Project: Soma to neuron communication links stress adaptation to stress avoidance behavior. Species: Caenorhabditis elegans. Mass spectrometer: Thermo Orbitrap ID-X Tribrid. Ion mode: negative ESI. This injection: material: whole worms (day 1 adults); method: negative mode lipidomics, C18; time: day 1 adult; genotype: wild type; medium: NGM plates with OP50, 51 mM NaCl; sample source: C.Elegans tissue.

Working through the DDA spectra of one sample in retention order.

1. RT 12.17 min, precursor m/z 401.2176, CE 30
59.014 100 "C2H3O2-"
73.029 23 "C3H5O2-"
183.888 20
51.922 19
334.983 18
ID: Ion formula C20H33O8-; adduct and structure open. (p = 1.00)

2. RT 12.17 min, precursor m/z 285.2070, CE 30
285.207 100 "C16H29O4- (precursor)"
59.014 60 "C2H3O2-"
267.196 23 "C16H27O3- (H2O lost)"
87.009 23 "C3H3O3-"
199.885 18
ID: Ion formula C16H29O4-; adduct and structure open. (p = 1.00)

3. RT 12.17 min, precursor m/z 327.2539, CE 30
327.256 100 "C19H35O4- (precursor)"
59.014 50 "C2H3O2-"
309.246 28
283.192 23 "C16H27O4- (C3H8 lost)"
113.061 21 "C6H9O2-"
ID: Ion formula C19H35O4-; adduct and structure open. (p = 0.99)

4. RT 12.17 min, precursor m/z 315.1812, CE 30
59.014 100 "C2H3O2-"
315.182 33 "C16H27O6- (precursor)"
87.009 26 "C3H3O3-"
ID: Ion formula C16H27O6-; adduct and structure open. (p = 0.99)

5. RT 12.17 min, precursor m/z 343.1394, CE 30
59.014 100 "C2H3O2-"
97.067 27 "C6H9O-"
192.924 27
92.020 22
ID: Ion formula C16H23O8-; adduct and structure open. (p = 0.91)

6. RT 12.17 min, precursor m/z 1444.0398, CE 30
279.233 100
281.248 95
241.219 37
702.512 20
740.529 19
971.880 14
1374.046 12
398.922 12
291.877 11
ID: Unknown.

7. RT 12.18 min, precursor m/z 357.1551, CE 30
59.014 100 "C2H3O2-"
87.009 74 "C3H3O3-"
205.949 36
ID: Ion formula C17H25O8-; adduct and structure open. (p = 0.91)

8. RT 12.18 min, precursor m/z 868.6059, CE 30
305.249 100 "C20H33O2-"
281.249 45 "C18H33O2-"
794.570 22 "C45H81NO8P- (C3H6O2 lost)"
306.252 7
506.325 5 "C25H49NO7P-"
277.217 5 "C18H29O2-"
795.573 4
168.043 3
282.252 3
224.069 3
ID: phosphatidylcholine; PC 18:1_20:3; C46H84NO8P; [M+CH3COO]-. Chain lengths come from the fragments; sn-positions and double-bond positions are open.

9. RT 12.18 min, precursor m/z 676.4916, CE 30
241.217 100 "C15H29O2-"
255.233 36 "C16H31O2-"
269.249 34 "C17H33O2-"
227.203 23
676.496 18 "C36H71NO8P- (precursor)"
213.186 14 "C13H25O2-"
368.865 7
192.213 6
ID: Likely formula C36H72NO8P ([M-H]-, ion C36H71NO8P-). Class: Glycerophospholipids. (p = 0.98)

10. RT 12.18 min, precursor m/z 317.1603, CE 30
59.014 100 "C2H3O2-"
99.045 73 "C5H7O2-"
87.009 29 "C3H3O3-"
317.158 24 "C15H25O7- (precursor)"
57.035 22 "C3H5O-"
80.934 21
154.065 18
ID: Ion formula C15H25O7-; adduct and structure open. (p = 0.92)

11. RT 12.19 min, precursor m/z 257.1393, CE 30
257.140 100 "C13H21O5- (precursor)"
153.092 61 "C9H13O2-"
155.072 55 "C8H11O3-"
59.014 52 "C2H3O2-"
213.112 43 "C11H17O4- (C2H4O lost)"
87.009 41 "C3H3O3-"
ID: Ion formula C13H21O5-; adduct and structure open. (p = 0.98)

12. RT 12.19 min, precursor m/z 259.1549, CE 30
87.009 100 "C3H3O3-"
59.014 64 "C2H3O2-"
259.153 34 "C13H23O5- (precursor)"
99.046 29 "C5H7O2-"
111.082 24 "C7H11O-"
57.035 22 "C3H5O-"
54.050 16
150.977 15
106.892 15
169.084 15
ID: Ion formula C13H23O5-; adduct and structure open. (p = 1.00)

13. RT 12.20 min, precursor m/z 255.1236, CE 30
255.123 100 "C13H19O5- (precursor)"
167.108 58 "C10H15O2- (C3H4O3 lost)"
231.010 52
125.060 49 "C7H9O2-"
ID: Ion formula C13H19O5-; adduct and structure open. (p = 0.92)

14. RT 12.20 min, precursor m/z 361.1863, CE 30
59.014 100 "C2H3O2-"
57.034 24 "C3H5O-"
305.348 23
301.164 22
295.359 20
261.129 20
97.066 18 "C6H9O-"
91.092 16
ID: Ion formula C17H29O8-; adduct and structure open. (p = 0.99)

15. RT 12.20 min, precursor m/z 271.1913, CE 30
271.192 100 "C15H27O4- (precursor)"
59.014 60 "C2H3O2-"
87.009 46 "C3H3O3-"
213.150 37 "C12H21O3- (C3H6O lost)"
151.023 31
176.224 30
173.891 28
ID: Ion formula C15H27O4-; adduct and structure open. (p = 0.99)

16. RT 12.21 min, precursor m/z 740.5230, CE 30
279.233 100 "C18H31O2-"
281.249 42 "C18H33O2-"
740.524 8 "C41H75NO8P- (precursor)"
280.236 6
478.294 4
140.012 4
196.038 3
282.252 2
ID: Fragments are those of a phosphatidylethanolamine. Mass fits PE 18:1_18:2, C41H76NO8P, as [M-H]-.

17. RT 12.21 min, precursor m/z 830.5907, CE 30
279.233 100 "C18H31O2-"
269.248 37 "C17H33O2-"
756.555 25 "C42H79NO8P- (C3H6O2 lost)"
267.233 9 "C17H31O2-"
281.248 9 "C18H33O2-"
280.236 6
494.325 5 "C24H49NO7P-"
757.559 4
168.043 4
224.069 2
ID: [M+CH3COO]- of PC 17:0_18:2, C43H82NO8P (rule-based lipid annotation).

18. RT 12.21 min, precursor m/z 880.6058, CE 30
303.233 100 "C20H31O2-"
295.264 48 "C19H35O2-"
806.572 24 "C46H81NO8P- (C3H6O2 lost)"
304.235 7
168.043 6 "C4H11NO4P-"
520.338 5
259.244 5 "C19H31-"
807.575 4
296.269 3
502.331 2
224.070 2
ID: Head-group and chain ions give phosphatidylcholine: PC 19:1_20:4, C47H84NO8P, [M+CH3COO]-. Double-bond positions are not determined.

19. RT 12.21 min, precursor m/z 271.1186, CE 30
271.120 100 "C13H19O6- (precursor)"
59.014 29 "C2H3O2-"
87.009 29 "C3H3O3-"
73.029 20 "C3H5O2-"
198.044 18
183.105 17
ID: Ion formula C13H19O6-; adduct and structure open. (p = 0.99)

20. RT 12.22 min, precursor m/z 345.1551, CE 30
59.014 100 "C2H3O2-"
57.034 29 "C3H5O-"
87.009 25 "C3H3O3-"
345.155 22 "C16H25O8- (precursor)"
63.891 13
177.115 12
62.085 12
ID: Ion formula C16H25O8-; adduct and structure open. (p = 0.97)

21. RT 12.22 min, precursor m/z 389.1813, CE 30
59.014 100 "C2H3O2-"
95.006 6
171.106 6
87.009 6 "C3H3O3-"
ID: Ion formula C18H29O9-; adduct and structure open. (p = 0.95)

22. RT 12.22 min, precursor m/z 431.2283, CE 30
59.014 100 "C2H3O2-"
87.009 60 "C3H3O3-"
99.046 31 "C5H7O2-"
322.938 23
223.946 21
73.030 21 "C3H5O2-"
50.912 21
53.061 21
ID: Ion formula C21H35O9-; adduct and structure open. (p = 0.98)

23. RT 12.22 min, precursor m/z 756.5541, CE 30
279.233 100 "C18H31O2-"
281.249 35 "C18H33O2-"
269.249 34 "C17H33O2-"
267.234 18 "C17H31O2-"
756.555 16 "C42H79NO8P- (precursor)"
280.237 6
168.044 4
494.327 3
282.253 2
143.035 2
260.307 2
ID: Likely formula C42H80NO8P ([M-H]-, ion C42H79NO8P-). Class: Glycerophospholipids. (p = 0.98)

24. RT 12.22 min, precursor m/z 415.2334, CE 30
59.014 100 "C2H3O2-"
143.072 32 "C7H11O3-"
415.232 30 "C21H35O8- (precursor)"
87.009 21 "C3H3O3-"
182.008 15
78.081 14
348.355 13
198.875 12
ID: Ion formula C21H35O8-; adduct and structure open. (p = 0.98)

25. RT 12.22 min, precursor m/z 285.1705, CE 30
59.014 100 "C2H3O2-"
285.173 79 "C15H25O5- (precursor)"
99.045 44 "C5H7O2-"
51.902 39
155.986 34
253.915 33
ID: Ion formula C15H25O5-; adduct and structure open. (p = 0.90)
